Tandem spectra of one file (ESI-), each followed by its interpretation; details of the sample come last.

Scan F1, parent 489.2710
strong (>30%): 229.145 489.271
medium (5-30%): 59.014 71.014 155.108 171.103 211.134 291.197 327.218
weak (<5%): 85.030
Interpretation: The ion is C24H41O10-. Likely class: Fatty Acyls. Confidence 0.99. Collision energy 27.5.
Peak formulas, by exact mass: 59.014 C2H3O2-; 71.014 C3H3O2-; 85.030 C4H5O2-; 155.108 C9H15O2-; 171.103 C9H15O3-; 211.134 C12H19O3-; 229.145 C12H21O4-; 291.197 C18H27O3-; 327.218 C18H31O5-; 489.271 C24H41O10- (precursor)

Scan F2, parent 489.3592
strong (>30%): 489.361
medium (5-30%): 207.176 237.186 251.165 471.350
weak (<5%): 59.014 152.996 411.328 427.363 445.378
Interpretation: Precursor ion composition C30H49O5-; no structure assigned. Collision energy 27.5.
Peak formulas, by exact mass: 59.014 C2H3O2-; 207.176 C14H23O-; 237.186 C15H25O2-; 251.165 C15H23O3-; 411.328 C28H43O2- loss of C2H6O3; 471.350 C30H47O4- loss of H2O; 489.361 C30H49O5- (precursor)

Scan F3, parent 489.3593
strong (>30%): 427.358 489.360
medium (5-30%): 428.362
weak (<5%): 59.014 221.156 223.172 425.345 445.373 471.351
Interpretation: The ion is C30H49O5-. Confidence 1.00. Collision energy 27.5.
Peak formulas, by exact mass: 59.014 C2H3O2-; 427.358 C29H47O2- loss of CH2O3; 489.360 C30H49O5- (precursor)

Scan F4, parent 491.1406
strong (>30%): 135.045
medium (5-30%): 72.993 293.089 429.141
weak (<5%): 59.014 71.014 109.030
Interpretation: The ion is C20H27O14-. Confidence 0.99. Collision energy 27.5.
Peak formulas, by exact mass: 59.014 C2H3O2-; 72.993 C2HO3-; 135.045 C8H7O2-; 293.089 C11H17O9-; 429.141 C19H25O11- loss of CH2O3

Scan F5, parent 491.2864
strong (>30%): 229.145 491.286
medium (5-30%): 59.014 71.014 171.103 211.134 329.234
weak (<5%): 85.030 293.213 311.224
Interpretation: The ion is C24H43O10-. Likely class: Fatty Acyls. Confidence 1.00. Collision energy 27.5.
Peak formulas, by exact mass: 59.014 C2H3O2-; 71.014 C3H3O2-; 85.030 C4H5O2-; 171.103 C9H15O3-; 211.134 C12H19O3-; 229.145 C12H21O4-; 293.213 C18H29O3-; 311.224 C18H31O4-; 329.234 C18H33O5-; 491.286 C24H43O10- (precursor)

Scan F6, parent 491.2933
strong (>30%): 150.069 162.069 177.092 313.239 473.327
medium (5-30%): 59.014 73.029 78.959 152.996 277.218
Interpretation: No confident match or formula. Collision energy 27.5.

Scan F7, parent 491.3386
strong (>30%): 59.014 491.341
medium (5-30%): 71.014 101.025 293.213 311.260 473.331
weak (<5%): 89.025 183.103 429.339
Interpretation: Ion formula probably C29H47O6-. Confidence 0.61. Collision energy 27.5.
Peak formulas, by exact mass: 59.014 C2H3O2-; 71.014 C3H3O2-; 89.025 C3H5O3-; 101.025 C4H5O3-; 183.103 C10H15O3-; 293.213 C18H29O3-; 311.260 C19H35O3-; 429.339 C28H45O3- loss of CH2O3; 491.341 C29H47O6- (precursor)

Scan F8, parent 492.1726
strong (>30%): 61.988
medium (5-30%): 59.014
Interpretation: Level 4: C20H30NO13-. Collision energy 27.5.
Peak formulas, by exact mass: 59.014 C2H3O2-

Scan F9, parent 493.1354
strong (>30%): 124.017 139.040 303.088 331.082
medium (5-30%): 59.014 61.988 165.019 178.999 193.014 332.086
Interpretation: The ion is C23H25O12-. Likely class: Flavonoids. Confidence 1.00. Collision energy 27.5.
Peak formulas, by exact mass: 59.014 C2H3O2-; 124.017 C6H4O3-•; 139.040 C7H7O3-; 165.019 C8H5O4-; 193.014 C9H5O5-; 303.088 C16H15O6-; 331.082 C17H15O7-

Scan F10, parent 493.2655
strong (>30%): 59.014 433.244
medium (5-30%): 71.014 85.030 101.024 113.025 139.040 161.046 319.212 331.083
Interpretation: Likely formula C21H38O9 ([M+CH3COO]-, ion C23H41O11-). Confidence 0.82. Collision energy 27.5.
Peak formulas, by exact mass: 59.014 C2H3O2-; 71.014 C3H3O2-; 85.030 C4H5O2-; 101.024 C4H5O3-; 113.025 C5H5O3-; 139.040 C7H7O3-; 161.046 C6H9O5-; 319.212 C16H31O6-; 433.244 C21H37O9- loss of C2H4O2

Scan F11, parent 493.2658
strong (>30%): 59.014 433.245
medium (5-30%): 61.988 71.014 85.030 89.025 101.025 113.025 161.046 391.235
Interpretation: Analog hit: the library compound | CC(C)CCC1(O)C(=O)C(C)(C)C(OC2OC(CO)C(O)C(O)C2O)C(C)(C)C1O | [M+HCOO]- | delta +14.0157 | +CH2. 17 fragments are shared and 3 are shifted. That gives C22H40O9 ([M+HCOO]-). The scaffold is a hypothesis. Collision energy 27.5.
Peak formulas, by exact mass: 59.014 C2H3O2-; 71.014 C3H3O2-; 85.030 C4H5O2-; 89.025 C3H5O3-; 101.025 C4H5O3-; 113.025 C5H5O3-; 161.046 C6H9O5-; 433.245 C21H37O9- loss of C2H4O2

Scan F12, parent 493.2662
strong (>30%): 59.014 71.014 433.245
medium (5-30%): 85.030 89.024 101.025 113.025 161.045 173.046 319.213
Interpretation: Level 3: related to the [M+HCOO]- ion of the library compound, CC(C)CCC1(O)C(=O)C(C)(C)C(OC2OC(CO)C(O)C(O)C2O)C(C)(C)C1O, with +CH2 (+14.0157 Da). (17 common, 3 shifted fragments) Likely C22H40O9, observed as [M+HCOO]-. The formula is firmer than the structure. Collision energy 27.5.
Peak formulas, by exact mass: 59.014 C2H3O2-; 71.014 C3H3O2-; 85.030 C4H5O2-; 89.024 C3H5O3-; 101.025 C4H5O3-; 113.025 C5H5O3-; 161.045 C6H9O5-; 173.046 C7H9O5-; 433.245 C21H37O9- loss of C2H4O2

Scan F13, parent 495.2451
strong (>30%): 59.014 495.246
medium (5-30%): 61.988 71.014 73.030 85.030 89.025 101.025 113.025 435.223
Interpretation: The ion is C22H39O12-. Confidence 1.00. Collision energy 27.5.
Peak formulas, by exact mass: 59.014 C2H3O2-; 71.014 C3H3O2-; 73.030 C3H5O2-; 85.030 C4H5O2-; 89.025 C3H5O3-; 101.025 C4H5O3-; 113.025 C5H5O3-; 495.246 C22H39O12- (precursor)

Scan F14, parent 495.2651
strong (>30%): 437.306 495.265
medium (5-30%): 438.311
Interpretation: No confident match or formula. Collision energy 27.5.

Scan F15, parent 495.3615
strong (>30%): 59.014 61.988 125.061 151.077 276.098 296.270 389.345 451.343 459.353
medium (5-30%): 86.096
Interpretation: No annotation. Collision energy 27.5.

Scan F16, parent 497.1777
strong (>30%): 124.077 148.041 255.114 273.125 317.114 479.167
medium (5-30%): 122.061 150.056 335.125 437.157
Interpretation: Ion formula probably C22H29N2O11-. Confidence 0.81. Collision energy 27.5.
Peak formulas, by exact mass: 122.061 C7H8NO-; 124.077 C7H10NO-; 148.041 C8H6NO2-; 150.056 C8H8NO2-; 255.114 C15H15N2O2-; 273.125 C15H17N2O3-; 317.114 C16H17N2O5-; 335.125 C16H19N2O6-; 437.157 C20H25N2O9- loss of C2H4O2; 479.167 C22H27N2O10- loss of H2O

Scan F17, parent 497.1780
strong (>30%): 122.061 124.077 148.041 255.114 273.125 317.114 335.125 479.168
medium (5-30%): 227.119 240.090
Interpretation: Likely formula C22H30N2O11 ([M-H]-, ion C22H29N2O11-). Confidence 0.81. Collision energy 27.5.
Peak formulas, by exact mass: 122.061 C7H8NO-; 124.077 C7H10NO-; 148.041 C8H6NO2-; 227.119 C14H15N2O-; 240.090 C14H12N2O2-•; 255.114 C15H15N2O2-; 273.125 C15H17N2O3-; 317.114 C16H17N2O5-; 335.125 C16H19N2O6-; 479.168 C22H27N2O10- loss of H2O

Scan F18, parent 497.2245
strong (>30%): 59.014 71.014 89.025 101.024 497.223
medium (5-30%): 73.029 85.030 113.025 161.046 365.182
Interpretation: Likely formula C19H34O11 ([M+CH3COO]-, ion C21H37O13-). Confidence 0.72. Collision energy 27.5.
Peak formulas, by exact mass: 59.014 C2H3O2-; 71.014 C3H3O2-; 73.029 C3H5O2-; 85.030 C4H5O2-; 89.025 C3H5O3-; 101.024 C4H5O3-; 113.025 C5H5O3-; 161.046 C6H9O5-; 365.182 C16H29O9-; 497.223 C21H37O13- (precursor)

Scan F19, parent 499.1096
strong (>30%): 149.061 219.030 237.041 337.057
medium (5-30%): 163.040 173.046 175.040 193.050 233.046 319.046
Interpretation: Likely formula C21H24O14 ([M-H]-, ion C21H23O14-). Confidence 0.99. Collision energy 27.5.
Peak formulas, by exact mass: 149.061 C9H9O2-; 163.040 C9H7O3-; 173.046 C7H9O5-; 175.040 C10H7O3-; 193.050 C10H9O4-; 219.030 C11H7O5-; 233.046 C12H9O5-; 237.041 C11H9O6-; 319.046 C15H11O8-; 337.057 C15H13O9-

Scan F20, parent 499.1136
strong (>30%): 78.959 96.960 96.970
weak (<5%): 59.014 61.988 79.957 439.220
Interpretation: Unassigned. Collision energy 27.5.

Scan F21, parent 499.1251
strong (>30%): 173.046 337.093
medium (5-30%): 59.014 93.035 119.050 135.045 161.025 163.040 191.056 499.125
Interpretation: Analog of 4-Caffeoyl-5-feruloylquinic acid (COc1cc(C=CC(=O)OC2CC(O)(C(=O)O)CC(O)C2OC(=O)C=Cc2ccc(O)c(O)c2)ccc1O); mass difference -30.0106, -CH2O. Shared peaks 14, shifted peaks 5. Ion C25H23O11-, neutral C25H24O11. Collision energy 27.5.
Peak formulas, by exact mass: 59.014 C2H3O2-; 93.035 C6H5O-; 119.050 C8H7O-; 135.045 C8H7O2-; 161.025 C9H5O3-; 163.040 C9H7O3-; 173.046 C7H9O5-; 191.056 C7H11O6-; 337.093 C16H17O8-; 499.125 C25H23O11- (precursor)

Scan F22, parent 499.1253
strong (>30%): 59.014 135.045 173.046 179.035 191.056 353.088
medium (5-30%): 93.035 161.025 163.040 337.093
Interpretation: Likely formula C25H24O11 ([M-H]-, ion C25H23O11-). Likely class: Organooxygen compounds. Confidence 0.96. Collision energy 27.5.
Structure candidates for C25H24O11 [M-H]-, most likely first: O=C(C=Cc1ccc(O)c(O)c1)OC1CC(O)(C(=O)O)CC(O)C1OC(=O)C=Cc1ccc(O)cc1, p=4%; O=C(C=Cc1cccc(O)c1)OC1CC(O)(C(=O)O)CC(O)C1OC(=O)C=Cc1ccc(O)c(O)c1, p=4%; O=C(C=Cc1ccc(O)cc1)OC1CC(O)(C(=O)O)CC(O)C1OC(=O)C=Cc1ccc(O)c(O)c1 (in silico), p=4%; O=C(C=Cc1ccc(O)cc1)OC1CC(O)(C(=O)O)CC(OC(=O)C=Cc2ccc(O)c(O)c2)C1O, p=4%; other, p=84%
Peak formulas, by exact mass: 59.014 C2H3O2-; 93.035 C6H5O-; 135.045 C8H7O2-; 161.025 C9H5O3-; 163.040 C9H7O3-; 173.046 C7H9O5-; 179.035 C9H7O4-; 191.056 C7H11O6-; 337.093 C16H17O8-; 353.088 C16H17O9-

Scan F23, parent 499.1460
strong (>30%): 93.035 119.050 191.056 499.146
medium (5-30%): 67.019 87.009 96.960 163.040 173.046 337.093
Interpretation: Likely formula C22H28O13 ([M-H]-, ion C22H27O13-). Confidence 0.99. Collision energy 27.5.
Peak formulas, by exact mass: 67.019 C4H3O-; 87.009 C3H3O3-; 93.035 C6H5O-; 119.050 C8H7O-; 163.040 C9H7O3-; 173.046 C7H9O5-; 191.056 C7H11O6-; 337.093 C16H17O8-; 499.146 C22H27O13- (precursor)

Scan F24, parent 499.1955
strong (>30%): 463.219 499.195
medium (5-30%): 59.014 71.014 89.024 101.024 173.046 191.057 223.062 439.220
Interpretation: The ion is C21H36ClO11-. Confidence 0.96. Collision energy 27.5.
Peak formulas, by exact mass: 59.014 C2H3O2-; 71.014 C3H3O2-; 89.024 C3H5O3-; 101.024 C4H5O3-; 173.046 C7H9O5-; 191.057 C7H11O6-; 223.062 C11H11O5-; 439.220 C19H35O11- loss of C2HCl; 463.219 C21H35O11- loss of HCl; 499.195 C21H36ClO11- (precursor)

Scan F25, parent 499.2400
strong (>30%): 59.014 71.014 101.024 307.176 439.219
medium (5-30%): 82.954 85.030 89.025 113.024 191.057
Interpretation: Likely formula C19H36O11 ([M+CH3COO]-, ion C21H39O13-). Confidence 0.91. Collision energy 27.5.
Peak formulas, by exact mass: 59.014 C2H3O2-; 71.014 C3H3O2-; 85.030 C4H5O2-; 89.025 C3H5O3-; 101.024 C4H5O3-; 113.024 C5H5O3-; 191.057 C7H11O6-; 307.176 C14H27O7-; 439.219 C19H35O11- loss of C2H4O2

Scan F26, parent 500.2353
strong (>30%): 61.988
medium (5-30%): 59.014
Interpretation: Precursor ion composition C20H38NO13-; no structure assigned. Collision energy 27.5.
Peak formulas, by exact mass: 59.014 C2H3O2-

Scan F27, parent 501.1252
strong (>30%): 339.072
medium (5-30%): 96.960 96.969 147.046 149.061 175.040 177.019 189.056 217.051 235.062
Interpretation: The ion is C21H25O14-. Confidence 1.00. Collision energy 27.5.
Peak formulas, by exact mass: 147.046 C9H7O2-; 149.061 C9H9O2-; 175.040 C10H7O3-; 177.019 C9H5O4-; 189.056 C11H9O3-; 217.051 C12H9O4-; 235.062 C12H11O5-; 339.072 C15H15O9-

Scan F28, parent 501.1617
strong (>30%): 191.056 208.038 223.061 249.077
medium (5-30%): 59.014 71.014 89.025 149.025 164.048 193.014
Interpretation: Likely formula C22H30O13 ([M-H]-, ion C22H29O13-). Confidence 0.93. Collision energy 27.5.
Peak formulas, by exact mass: 59.014 C2H3O2-; 71.014 C3H3O2-; 89.025 C3H5O3-; 149.025 C8H5O3-; 164.048 C9H8O3-•; 191.056 C7H11O6-; 193.014 C9H5O5-; 208.038 C10H8O5-•; 223.061 C11H11O5-; 249.077 C13H13O5-

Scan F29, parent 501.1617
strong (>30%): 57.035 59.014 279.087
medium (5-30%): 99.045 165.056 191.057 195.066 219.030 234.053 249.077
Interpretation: The ion is C22H29O13-. Confidence 0.94. Collision energy 27.5.
Peak formulas, by exact mass: 57.035 C3H5O-; 59.014 C2H3O2-; 99.045 C5H7O2-; 165.056 C9H9O3-; 191.057 C7H11O6-; 195.066 C10H11O4-; 219.030 C11H7O5-; 234.053 C12H10O5-•; 249.077 C13H13O5-; 279.087 C14H15O6-

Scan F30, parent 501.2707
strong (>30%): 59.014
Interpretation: Level 4: C25H42O10 | [M-H]-. Collision energy 27.5.
Peak formulas, by exact mass: 59.014 C2H3O2-

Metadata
Source given for the study: Ilex latifolia
Mass spectrometer: Q Exactive
Study: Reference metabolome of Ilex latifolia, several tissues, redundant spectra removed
